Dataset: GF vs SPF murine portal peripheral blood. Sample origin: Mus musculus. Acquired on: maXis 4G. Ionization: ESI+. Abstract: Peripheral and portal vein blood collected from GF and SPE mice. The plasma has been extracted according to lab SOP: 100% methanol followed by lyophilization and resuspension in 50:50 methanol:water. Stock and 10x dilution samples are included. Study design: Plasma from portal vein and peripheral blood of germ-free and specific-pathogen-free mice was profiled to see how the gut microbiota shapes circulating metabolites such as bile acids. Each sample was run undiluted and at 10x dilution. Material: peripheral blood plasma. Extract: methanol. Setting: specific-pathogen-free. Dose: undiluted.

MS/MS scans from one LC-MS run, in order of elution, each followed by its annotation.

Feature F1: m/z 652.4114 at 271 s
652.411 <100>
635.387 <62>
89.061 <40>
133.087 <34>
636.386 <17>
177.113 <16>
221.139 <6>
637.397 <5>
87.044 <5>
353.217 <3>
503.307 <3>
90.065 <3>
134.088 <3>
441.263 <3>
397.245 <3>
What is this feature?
Precursor ion composition C28H62NO15+; no structure assigned.
Peak formulas, by exact mass: 652.411 precursor; 636.386 C27H58NO15+; 635.387 C28H59O15+; 503.307 C22H47O12+; 221.139 C10H21O5+; 177.113 C8H17O4+; 133.087 C6H13O3+; 89.061 C4H9O2+; 87.044 C4H7O2+

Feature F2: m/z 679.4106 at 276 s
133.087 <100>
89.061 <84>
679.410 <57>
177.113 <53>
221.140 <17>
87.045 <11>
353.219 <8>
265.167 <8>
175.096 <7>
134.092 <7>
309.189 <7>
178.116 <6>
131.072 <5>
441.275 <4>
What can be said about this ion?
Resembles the [M+H]+ spectrum of HO-PEG13-OH (OCCOCCOCCOCCOCCOCCOCCOCCOCCOCCOCCOCCOCCO, m/z 591.3586); the precursor differs by +C4H8O2. That gives C30H62O16 ([M+H]+). Treat the relationship as a lead only.
Peak formulas, by exact mass: 679.410 precursor; 353.219 C16H33O8+; 265.167 C12H25O6+; 221.140 C10H21O5+; 177.113 C8H17O4+; 133.087 C6H13O3+; 131.072 C6H11O3+; 89.061 C4H9O2+; 87.045 C4H7O2+

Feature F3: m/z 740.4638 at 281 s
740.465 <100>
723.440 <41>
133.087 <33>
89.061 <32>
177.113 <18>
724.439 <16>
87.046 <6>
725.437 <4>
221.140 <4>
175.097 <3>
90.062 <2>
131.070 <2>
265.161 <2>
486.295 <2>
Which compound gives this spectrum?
Ion formula C32H70NO17+; adduct and structure open. Class: Organooxygen compounds.
Peak formulas, by exact mass: 740.465 precursor; 724.439 C31H66NO17+; 723.440 C32H67O17+; 265.161 C19H21O+; 221.140 C10H21O5+; 177.113 C8H17O4+; 175.097 C8H15O4+; 133.087 C6H13O3+; 89.061 C4H9O2+

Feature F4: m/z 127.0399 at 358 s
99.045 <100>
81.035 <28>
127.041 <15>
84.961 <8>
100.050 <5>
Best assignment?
Ion formula C6H7O3+; adduct and structure open.
Peak formulas, by exact mass: 127.041 precursor; 99.045 C5H7O2+; 81.035 C5H5O+

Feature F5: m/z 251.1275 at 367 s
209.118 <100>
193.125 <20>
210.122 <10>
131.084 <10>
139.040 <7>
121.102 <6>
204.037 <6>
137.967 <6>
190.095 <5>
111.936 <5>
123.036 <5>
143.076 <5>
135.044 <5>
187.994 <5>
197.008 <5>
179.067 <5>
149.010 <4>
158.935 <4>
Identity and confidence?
Ion formula C14H19O4+; adduct and structure open.
Peak formulas, by exact mass: 209.118 C12H17O3+; 139.040 C7H7O3+; 135.044 C8H7O2+; 121.102 C9H13+

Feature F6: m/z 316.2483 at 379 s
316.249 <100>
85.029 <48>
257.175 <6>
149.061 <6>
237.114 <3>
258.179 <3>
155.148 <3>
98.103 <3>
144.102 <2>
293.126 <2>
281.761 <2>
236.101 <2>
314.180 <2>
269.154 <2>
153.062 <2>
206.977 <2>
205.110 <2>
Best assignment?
[M+H]+ of CAR 10:0, C17H33NO4 (rule-based lipid annotation).
Peak formulas, by exact mass: 316.249 precursor; 149.061 C9H9O2+; 85.029 C4H5O2+

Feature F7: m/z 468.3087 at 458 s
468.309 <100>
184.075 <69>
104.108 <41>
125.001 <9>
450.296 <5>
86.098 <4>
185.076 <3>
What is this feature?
Lipid: LPC 14:0 (C22H46NO7P, [M+H]+).
Peak formulas, by exact mass: 468.309 precursor; 184.075 C5H15NO4P+; 125.001 C2H6O4P+; 104.108 C5H14NO+; 86.098 C5H12N+

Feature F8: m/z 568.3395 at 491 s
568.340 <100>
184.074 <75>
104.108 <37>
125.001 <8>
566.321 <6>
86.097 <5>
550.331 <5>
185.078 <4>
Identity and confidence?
lysophosphatidylcholine; LPC 22:6; C30H50NO7P; [M+H]+. Double-bond position and branching are not determined.
Peak formulas, by exact mass: 568.340 precursor; 550.331 C30H49NO6P+; 184.074 C5H15NO4P+; 125.001 C2H6O4P+; 104.108 C5H14NO+; 86.097 C5H12N+

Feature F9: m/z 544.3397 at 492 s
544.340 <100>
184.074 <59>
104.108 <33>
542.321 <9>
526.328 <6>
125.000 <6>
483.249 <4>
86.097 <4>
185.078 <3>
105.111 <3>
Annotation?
LPC 20:4, C28H50NO7P, [M+H]+; lysophosphatidylcholine by its class-specific fragments.
Peak formulas, by exact mass: 544.340 precursor; 184.074 C5H15NO4P+; 125.000 C2H6O4P+; 104.108 C5H14NO+; 86.097 C5H12N+

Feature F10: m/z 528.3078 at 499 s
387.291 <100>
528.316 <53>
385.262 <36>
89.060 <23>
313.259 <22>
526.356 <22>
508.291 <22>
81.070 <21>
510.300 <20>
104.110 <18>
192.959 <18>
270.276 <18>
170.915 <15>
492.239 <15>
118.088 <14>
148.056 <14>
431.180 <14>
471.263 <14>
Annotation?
Fragments are those of a lysophosphatidylethanolamine. Mass fits LPE 22:5, C27H46NO7P, as [M+H]+.
Peak formulas, by exact mass: 528.316 precursor; 510.300 C27H45NO6P+; 387.291 C25H39O3+; 118.088 C5H12NO2+; 81.070 C6H9+

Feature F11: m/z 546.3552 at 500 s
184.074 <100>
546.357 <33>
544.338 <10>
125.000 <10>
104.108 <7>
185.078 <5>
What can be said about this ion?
[M+H]+ of LPC 20:3, C28H52NO7P (rule-based lipid annotation).
Peak formulas, by exact mass: 546.357 precursor; 184.074 C5H15NO4P+; 125.000 C2H6O4P+; 104.108 C5H14NO+

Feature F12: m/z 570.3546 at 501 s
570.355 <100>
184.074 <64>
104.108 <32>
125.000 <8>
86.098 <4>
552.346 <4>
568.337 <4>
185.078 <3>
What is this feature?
[M+H]+ of LPC 22:5, C30H52NO7P (rule-based lipid annotation). Double-bond position and branching are not determined.
Peak formulas, by exact mass: 570.355 precursor; 552.346 C30H51NO6P+; 184.074 C5H15NO4P+; 125.000 C2H6O4P+; 104.108 C5H14NO+; 86.098 C5H12N+

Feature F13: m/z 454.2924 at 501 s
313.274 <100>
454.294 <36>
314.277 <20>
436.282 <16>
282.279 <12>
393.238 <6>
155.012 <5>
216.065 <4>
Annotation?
Fragments are those of a lysophosphatidylethanolamine. Mass fits LPE 16:0, C21H44NO7P, as [M+H]+. Branching and the place of the chain on the backbone are not determined.
Peak formulas, by exact mass: 454.294 precursor; 313.274 C19H37O3+; 216.065 C5H15NO6P+; 155.012 C3H8O5P+

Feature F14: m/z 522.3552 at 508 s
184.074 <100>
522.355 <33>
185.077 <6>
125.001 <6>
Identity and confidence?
Ion formula C26H53NO7P+; adduct and structure open. Class: Glycerophospholipids.
Peak formulas, by exact mass: 522.355 precursor; 184.074 C5H15NO4P+; 125.001 C2H6O4P+

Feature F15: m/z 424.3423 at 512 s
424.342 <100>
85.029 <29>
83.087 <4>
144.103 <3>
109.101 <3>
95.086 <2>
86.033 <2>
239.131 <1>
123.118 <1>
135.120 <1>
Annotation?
Ion formula C25H46NO4+; adduct and structure open. Class: Fatty Acyls.
Peak formulas, by exact mass: 424.342 precursor; 144.103 C7H14NO2+; 123.118 C9H15+; 109.101 C8H13+; 95.086 C7H11+; 85.029 C4H5O2+; 83.087 C6H11+

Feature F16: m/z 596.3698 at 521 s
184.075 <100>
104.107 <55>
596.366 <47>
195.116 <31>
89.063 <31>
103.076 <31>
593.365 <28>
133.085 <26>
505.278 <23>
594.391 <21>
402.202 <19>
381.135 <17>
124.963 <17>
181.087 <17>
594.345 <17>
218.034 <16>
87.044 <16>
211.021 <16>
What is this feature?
[M+H]+ of LPC 24:6, C32H54NO7P (rule-based lipid annotation). The chain is known only by its carbons and double bonds.
Peak formulas, by exact mass: 381.135 C18H24NO6P+•; 195.116 C8H20O3P+; 184.075 C5H15NO4P+; 181.087 C10H13O3+; 104.107 C5H14NO+; 103.076 C5H11O2+; 87.044 C4H7O2+

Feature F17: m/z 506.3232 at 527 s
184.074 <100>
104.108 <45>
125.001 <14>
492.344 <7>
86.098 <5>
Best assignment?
Lipid: LPC 17:2 (C25H48NO7P, [M+H]+).
Peak formulas, by exact mass: 184.074 C5H15NO4P+; 125.001 C2H6O4P+; 104.108 C5H14NO+; 86.098 C5H12N+

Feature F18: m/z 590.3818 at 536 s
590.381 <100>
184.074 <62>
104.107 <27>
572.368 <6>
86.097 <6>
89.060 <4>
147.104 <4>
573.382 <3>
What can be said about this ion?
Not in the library, but it fragments like LPC 18:2 offset by +70.0419 = +C4H6O. Ion C30H57NO8P+, neutral C30H56NO8P. Treat the relationship as a lead only.
Peak formulas, by exact mass: 590.381 precursor; 184.074 C5H15NO4P+; 104.107 C5H14NO+; 86.097 C5H12N+

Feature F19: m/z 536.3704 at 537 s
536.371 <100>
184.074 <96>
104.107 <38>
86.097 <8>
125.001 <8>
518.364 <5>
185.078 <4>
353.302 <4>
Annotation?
[M+H]+ of LPC 19:1, C27H54NO7P (rule-based lipid annotation). The chain is known only by its carbons and double bonds.
Peak formulas, by exact mass: 536.371 precursor; 518.364 C27H53NO6P+; 184.074 C5H15NO4P+; 125.001 C2H6O4P+; 104.107 C5H14NO+; 86.097 C5H12N+

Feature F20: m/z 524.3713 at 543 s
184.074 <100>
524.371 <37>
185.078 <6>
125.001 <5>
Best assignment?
Ion formula C26H55NO7P+; adduct and structure open. Class: Glycerophospholipids.
Peak formulas, by exact mass: 524.371 precursor; 184.074 C5H15NO4P+; 125.001 C2H6O4P+

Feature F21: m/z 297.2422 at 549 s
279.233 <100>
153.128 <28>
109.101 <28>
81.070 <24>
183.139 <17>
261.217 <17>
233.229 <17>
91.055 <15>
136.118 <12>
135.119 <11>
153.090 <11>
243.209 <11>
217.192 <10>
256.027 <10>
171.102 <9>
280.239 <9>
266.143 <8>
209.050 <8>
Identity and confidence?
Ion formula C18H33O3+; adduct and structure open.
Peak formulas, by exact mass: 279.233 C18H31O2+; 183.139 C11H19O2+; 171.102 C9H15O3+; 153.128 C10H17O+; 135.119 C10H15+; 91.055 C7H7+; 81.070 C6H9+

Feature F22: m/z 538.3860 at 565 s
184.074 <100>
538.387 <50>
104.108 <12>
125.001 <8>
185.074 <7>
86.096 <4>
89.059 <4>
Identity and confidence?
LPC 19:0, C27H56NO7P, [M+H]+; lysophosphatidylcholine by its class-specific fragments.
Peak formulas, by exact mass: 538.387 precursor; 184.074 C5H15NO4P+; 125.001 C2H6O4P+; 104.108 C5H14NO+; 86.096 C5H12N+

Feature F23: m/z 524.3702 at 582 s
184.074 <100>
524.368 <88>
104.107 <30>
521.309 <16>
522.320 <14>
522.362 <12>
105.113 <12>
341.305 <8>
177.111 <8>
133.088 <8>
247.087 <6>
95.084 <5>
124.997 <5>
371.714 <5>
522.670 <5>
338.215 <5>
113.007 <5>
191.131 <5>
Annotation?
LPC 18:0, C26H54NO7P, [M+H]+; lysophosphatidylcholine by its class-specific fragments.
Peak formulas, by exact mass: 184.074 C5H15NO4P+; 104.107 C5H14NO+

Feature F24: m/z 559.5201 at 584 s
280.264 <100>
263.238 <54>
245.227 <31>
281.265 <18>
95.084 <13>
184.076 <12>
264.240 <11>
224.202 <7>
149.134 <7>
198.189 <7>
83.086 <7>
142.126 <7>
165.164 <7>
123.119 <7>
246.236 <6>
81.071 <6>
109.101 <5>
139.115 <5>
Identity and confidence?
Ion formula C36H67N2O2+; adduct and structure open.
Peak formulas, by exact mass: 280.264 C18H34NO+; 263.238 C18H31O+; 245.227 C18H29+; 224.202 C14H26NO+; 165.164 C12H21+; 149.134 C11H17+; 83.086 C6H11+; 81.071 C6H9+

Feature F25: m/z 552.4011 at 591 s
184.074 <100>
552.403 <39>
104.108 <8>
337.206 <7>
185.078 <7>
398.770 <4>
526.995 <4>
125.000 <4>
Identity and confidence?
[M+H]+ of LPC 20:0, C28H58NO7P (rule-based lipid annotation). The spectrum gives chain length, not branching or attachment site.
Peak formulas, by exact mass: 552.403 precursor; 184.074 C5H15NO4P+; 125.000 C2H6O4P+; 104.108 C5H14NO+

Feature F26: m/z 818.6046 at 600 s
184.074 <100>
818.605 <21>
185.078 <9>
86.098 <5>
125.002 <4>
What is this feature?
Lipid: PC O-40:7 (C48H84NO7P, [M+H]+).
Peak formulas, by exact mass: 818.605 precursor; 184.074 C5H15NO4P+

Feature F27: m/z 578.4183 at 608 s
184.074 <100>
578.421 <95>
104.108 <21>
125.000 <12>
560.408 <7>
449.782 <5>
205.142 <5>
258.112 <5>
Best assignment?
Level 3: LPC 22:1 | C30H60NO7P | [M+H]+. The chain is known only by its carbons and double bonds.
Peak formulas, by exact mass: 578.421 precursor; 258.112 C8H21NO6P+; 184.074 C5H15NO4P+; 125.000 C2H6O4P+; 104.108 C5H14NO+

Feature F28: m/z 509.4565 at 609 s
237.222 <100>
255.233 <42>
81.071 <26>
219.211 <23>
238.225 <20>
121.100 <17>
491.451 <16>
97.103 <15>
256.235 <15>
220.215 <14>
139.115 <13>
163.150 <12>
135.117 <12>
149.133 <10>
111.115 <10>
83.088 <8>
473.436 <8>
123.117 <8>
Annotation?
Ion formula C32H61O4+; adduct and structure open.
Peak formulas, by exact mass: 491.451 C32H59O3+; 255.233 C16H31O2+; 237.222 C16H29O+; 219.211 C16H27+; 163.150 C12H19+; 149.133 C11H17+; 123.117 C9H15+; 81.071 C6H9+

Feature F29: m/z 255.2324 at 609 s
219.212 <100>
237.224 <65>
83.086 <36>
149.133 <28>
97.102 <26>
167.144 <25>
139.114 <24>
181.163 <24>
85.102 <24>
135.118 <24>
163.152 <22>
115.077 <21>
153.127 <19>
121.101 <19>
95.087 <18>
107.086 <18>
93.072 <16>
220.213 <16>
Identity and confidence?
Ion formula C16H31O2+; adduct and structure open.
Peak formulas, by exact mass: 237.224 C16H29O+; 219.212 C16H27+; 167.144 C11H19O+; 153.127 C10H17O+; 135.118 C10H15+; 115.077 C6H11O2+; 107.086 C8H11+; 97.102 C7H13+; 95.087 C7H11+; 85.102 C6H13+; 83.086 C6H11+
